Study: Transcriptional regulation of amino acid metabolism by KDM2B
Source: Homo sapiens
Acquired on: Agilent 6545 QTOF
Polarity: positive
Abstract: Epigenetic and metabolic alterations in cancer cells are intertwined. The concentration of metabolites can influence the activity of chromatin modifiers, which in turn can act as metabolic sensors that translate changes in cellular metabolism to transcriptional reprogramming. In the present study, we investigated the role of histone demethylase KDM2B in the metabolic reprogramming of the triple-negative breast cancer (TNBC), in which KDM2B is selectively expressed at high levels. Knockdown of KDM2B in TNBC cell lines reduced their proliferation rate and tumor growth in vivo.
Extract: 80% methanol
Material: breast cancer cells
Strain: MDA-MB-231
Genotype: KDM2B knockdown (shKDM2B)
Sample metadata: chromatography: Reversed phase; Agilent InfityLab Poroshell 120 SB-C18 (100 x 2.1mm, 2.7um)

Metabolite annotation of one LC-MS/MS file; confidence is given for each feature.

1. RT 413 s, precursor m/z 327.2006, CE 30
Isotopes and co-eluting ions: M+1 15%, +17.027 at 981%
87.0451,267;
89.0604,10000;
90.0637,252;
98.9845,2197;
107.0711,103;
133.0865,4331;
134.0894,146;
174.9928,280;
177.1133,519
[M+H]+ of C14H30O8: heptaethylene glycol, OCCOCCOCCOCCOCCOCCOCCO. Class: Organooxygen compounds. Estimated probability 0.97.
Peaks:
177.1133: C8H17O4+ (piece *CCOCCOCCOCCO)
133.0865: C6H13O3+ (piece *CCOCCOCCO)
89.0604: C4H9O2+ (piece *CCOCCO)
Ranked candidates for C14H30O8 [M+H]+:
heptaethylene glycol, OCCOCCOCCOCCOCCOCCOCCO 0.97
not listed 0.03

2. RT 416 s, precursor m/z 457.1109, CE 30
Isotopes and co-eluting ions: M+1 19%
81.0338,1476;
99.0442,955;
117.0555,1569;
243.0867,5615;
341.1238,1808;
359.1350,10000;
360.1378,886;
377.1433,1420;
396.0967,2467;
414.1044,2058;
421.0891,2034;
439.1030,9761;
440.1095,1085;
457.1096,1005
[M+H]+, C17H21N4O9P, O(CC(O)C(O)C(O)Cn1c2nc(=O)nc(O)c-2nc2cc(C)c(C)cc21)P(=O)(O)O, flavin mononucleotide [level 2].
Peaks:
457.1096: precursor
440.1095: C17H21N4O8P+•
439.1030: C17H20N4O8P+ (H2O lost)
396.0967: C16H19N3O7P+ (CH3NO2 lost)
117.0555: C5H9O3+
99.0442: C5H7O2+
81.0338: C5H5O+

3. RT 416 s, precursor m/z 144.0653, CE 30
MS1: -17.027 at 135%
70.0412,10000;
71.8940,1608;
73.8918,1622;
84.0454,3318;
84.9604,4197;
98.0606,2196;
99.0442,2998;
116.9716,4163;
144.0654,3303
The ion is C6H10NO3+. Estimated probability 0.93.
Peaks:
144.0654: precursor
99.0442: C5H7O2+ (CH3NO lost)
98.0606: C5H8NO+ (CH2O2 lost)
84.0454: C4H6NO+ (C2H4O2 lost)
Ranked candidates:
Methyl L-pyroglutamate, COC(=O)C1CCC(O)=N1 as [M+H]+ 0.14
Glutamic acid gamma methyl ester, COC(=O)CCC(N)C(=O)O as [M+H-H2O]+ 0.08
2-Amino-3-methylpentanedioic acid, CC(CC(=O)O)C(N)C(=O)O as [M+H-H2O]+ 0.06
not listed 0.72

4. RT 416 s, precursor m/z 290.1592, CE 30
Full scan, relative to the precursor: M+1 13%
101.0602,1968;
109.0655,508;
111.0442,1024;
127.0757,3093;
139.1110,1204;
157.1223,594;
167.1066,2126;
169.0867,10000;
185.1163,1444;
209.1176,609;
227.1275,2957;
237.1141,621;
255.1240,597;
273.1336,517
C13H24NO6+; most likely C13H20O6 as [M+NH4]+. No structure assigned. Estimated probability 0.92.
Peaks:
273.1336: C13H21O6+ (NH3 lost)
255.1240: C13H19O5+ (H2O + NH3 lost)
209.1176: C12H17O3+ (CH7NO3 lost)
169.0867: C9H13O3+
167.1066: C10H15O2+
157.1223: C9H17O2+
127.0757: C7H11O2+
111.0442: C6H7O2+
109.0655: C7H9O+
101.0602: C5H9O2+
Ranked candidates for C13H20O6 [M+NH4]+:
6,8-dioxotridecanedioic acid, O=C(O)CCCCC(=O)CC(=O)CCCCC(=O)O 0.05
CCC1CC(=O)OC(C)CC(=O)OC(C)CC(=O)O1 0.03
CC(C)(CC(=O)CC(=O)CC(C)(C)C(=O)O)C(=O)O (in silico) 0.03
not listed 0.89

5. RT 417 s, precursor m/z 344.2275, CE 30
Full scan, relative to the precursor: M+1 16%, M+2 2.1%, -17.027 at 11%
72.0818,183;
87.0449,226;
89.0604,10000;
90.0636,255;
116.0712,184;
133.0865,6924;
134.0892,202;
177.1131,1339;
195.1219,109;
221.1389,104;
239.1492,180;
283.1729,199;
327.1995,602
[M+NH4]+ of C14H30O8: heptaethylene glycol, OCCOCCOCCOCCOCCOCCOCCO. Estimated probability 0.96.
Peaks:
177.1131: C8H17O4+ (piece *CCOCCOCCOCCO)
133.0865: C6H13O3+ (piece *CCOCCOCCO)
89.0604: C4H9O2+ (piece *CCOCCO)
Ranked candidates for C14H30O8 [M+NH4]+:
heptaethylene glycol, OCCOCCOCCOCCOCCOCCOCCO 0.96
not listed 0.04
